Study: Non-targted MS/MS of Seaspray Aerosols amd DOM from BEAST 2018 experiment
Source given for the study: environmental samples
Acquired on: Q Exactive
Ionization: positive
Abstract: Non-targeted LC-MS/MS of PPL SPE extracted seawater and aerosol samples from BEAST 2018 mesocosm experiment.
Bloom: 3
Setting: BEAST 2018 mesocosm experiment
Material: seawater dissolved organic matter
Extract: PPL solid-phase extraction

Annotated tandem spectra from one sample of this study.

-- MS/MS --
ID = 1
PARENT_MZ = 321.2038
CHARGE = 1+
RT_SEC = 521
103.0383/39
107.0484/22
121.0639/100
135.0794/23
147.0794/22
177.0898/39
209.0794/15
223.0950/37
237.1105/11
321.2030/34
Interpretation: Ion formula C19H29O4+; adduct and structure open.
Peak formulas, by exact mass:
- 321.2030 C19H29O4+ precursor
- 237.1105 C13H17O4+
- 223.0950 C12H15O4+
- 209.0794 C11H13O4+
- 177.0898 C11H13O2+
- 147.0794 C10H11O+
- 135.0794 C9H11O+
- 121.0639 C8H9O+
- 107.0484 C7H7O+
- 103.0383 C4H7O3+

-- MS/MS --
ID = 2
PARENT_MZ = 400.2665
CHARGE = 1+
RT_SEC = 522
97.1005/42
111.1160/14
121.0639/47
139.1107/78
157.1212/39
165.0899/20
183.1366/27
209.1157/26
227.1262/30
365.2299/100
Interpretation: Ion formula C21H38NO6+; adduct and structure open.
Peak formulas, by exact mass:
- 365.2299 C21H33O5+
- 227.1262 C12H19O4+
- 209.1157 C12H17O3+
- 183.1366 C11H19O2+
- 165.0899 C10H13O2+
- 157.1212 C9H17O2+
- 139.1107 C9H15O+
- 121.0639 C8H9O+
- 111.1160 C8H15+
- 97.1005 C7H13+

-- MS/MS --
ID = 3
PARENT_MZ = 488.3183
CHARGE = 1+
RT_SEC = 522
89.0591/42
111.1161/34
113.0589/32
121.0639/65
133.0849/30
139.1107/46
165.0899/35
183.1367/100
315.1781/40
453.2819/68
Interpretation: C25H46NO8+; most likely C25H42O8 as [M+NH4]+. No structure assigned.
Peak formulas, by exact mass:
- 453.2819 C25H41O7+
- 315.1781 C16H27O6+
- 183.1367 C11H19O2+
- 165.0899 C10H13O2+
- 139.1107 C9H15O+
- 133.0849 C6H13O3+
- 121.0639 C8H9O+
- 113.0589 C6H9O2+
- 111.1161 C8H15+
- 89.0591 C4H9O2+

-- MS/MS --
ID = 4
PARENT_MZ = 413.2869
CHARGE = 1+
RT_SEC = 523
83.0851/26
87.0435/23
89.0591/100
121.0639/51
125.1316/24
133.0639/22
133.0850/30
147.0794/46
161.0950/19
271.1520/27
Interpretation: Ion formula C23H41O6+; adduct and structure open.
Peak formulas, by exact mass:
- 271.1520 C14H23O5+
- 161.0950 C11H13O+
- 147.0794 C10H11O+
- 133.0639 C9H9O+
- 125.1316 C9H17+
- 121.0639 C8H9O+
- 87.0435 C4H7O2+
- 83.0851 C6H11+

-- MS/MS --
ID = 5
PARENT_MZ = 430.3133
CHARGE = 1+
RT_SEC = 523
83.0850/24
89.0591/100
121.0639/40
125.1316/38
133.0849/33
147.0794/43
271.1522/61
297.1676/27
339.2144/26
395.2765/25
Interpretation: C23H44NO6+; most likely C23H40O6 as [M+NH4]+. No structure assigned.
Peak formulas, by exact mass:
- 395.2765 C23H39O5+
- 271.1522 C14H23O5+
- 147.0794 C10H11O+
- 125.1316 C9H17+
- 121.0639 C8H9O+
- 83.0850 C6H11+

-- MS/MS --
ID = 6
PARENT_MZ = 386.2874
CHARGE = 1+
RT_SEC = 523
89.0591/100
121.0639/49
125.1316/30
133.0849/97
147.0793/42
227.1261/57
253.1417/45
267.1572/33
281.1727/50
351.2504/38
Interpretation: C21H40NO5+; most likely C21H36O5 as [M+NH4]+. No structure assigned.
Peak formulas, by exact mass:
- 351.2504 C21H35O4+
- 227.1261 C12H19O4+
- 147.0793 C10H11O+
- 125.1316 C9H17+
- 121.0639 C8H9O+

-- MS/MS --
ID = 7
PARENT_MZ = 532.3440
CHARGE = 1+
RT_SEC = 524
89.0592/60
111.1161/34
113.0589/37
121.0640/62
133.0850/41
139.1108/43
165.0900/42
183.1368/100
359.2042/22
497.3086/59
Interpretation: C27H50NO9+; most likely C27H46O9 as [M+NH4]+. No structure assigned.
Peak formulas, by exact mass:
- 497.3086 C27H45O8+
- 359.2042 C18H31O7+
- 183.1368 C11H19O2+
- 165.0900 C10H13O2+
- 139.1108 C9H15O+
- 133.0850 C6H13O3+
- 121.0640 C8H9O+
- 113.0589 C6H9O2+
- 111.1161 C8H15+
- 89.0592 C4H9O2+

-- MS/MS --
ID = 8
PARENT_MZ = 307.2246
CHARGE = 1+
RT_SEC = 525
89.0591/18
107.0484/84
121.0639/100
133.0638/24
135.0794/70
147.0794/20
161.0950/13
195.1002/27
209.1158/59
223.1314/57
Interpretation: Ion formula C19H31O3+; adduct and structure open.
Peak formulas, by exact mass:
- 223.1314 C13H19O3+
- 209.1158 C12H17O3+
- 195.1002 C11H15O3+
- 161.0950 C11H13O+
- 147.0794 C10H11O+
- 135.0794 C9H11O+
- 133.0638 C9H9O+
- 121.0639 C8H9O+
- 107.0484 C7H7O+
